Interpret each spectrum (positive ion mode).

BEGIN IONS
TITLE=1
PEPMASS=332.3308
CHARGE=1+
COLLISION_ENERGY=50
91.054 100 C7H7+
332.331 61 C23H42N+ (precursor)
58.065 41 C3H8N+
240.269 24 C16H34N+ (C7H8 lost)
END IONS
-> Composition C23H42N+; not identified further. Class: Benzene and substituted derivatives. (p = 1.00). Retention time: 6.2 min.

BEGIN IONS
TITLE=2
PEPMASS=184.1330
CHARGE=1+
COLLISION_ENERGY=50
184.133 100 C10H18NO2+ (precursor)
58.065 6 C3H8N+
93.070 3 C7H9+ (C3H9NO2 lost)
142.086 2 C7H12NO2+ (C3H6 lost)
139.075 2 C8H11O2+ (C2H7N lost)
169.067 2
97.028 2 C5H5O2+ (C5H13N lost)
96.080 1 C6H10N+ (C4H8O2 lost)
173.823 1
END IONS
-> Composition C10H18NO2+; not identified further. (p = 1.00). Retention time: 6.2 min.

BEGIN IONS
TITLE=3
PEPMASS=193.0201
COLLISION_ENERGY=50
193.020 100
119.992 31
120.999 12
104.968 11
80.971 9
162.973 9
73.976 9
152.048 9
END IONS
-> Unknown. Retention time: 6.2 min.

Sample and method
Organism or sample type: Homo sapiens (uninfected)
Instrument: Thermo Orbitrap Exploris 240
Sample: material: red blood cells; time: 12 h; health: uninfected; dose: 41 µM; chromatography: HILIC; Atlantis Premier BEH Z-HILIC (100 x 2.1mm, 1.7um)
Study: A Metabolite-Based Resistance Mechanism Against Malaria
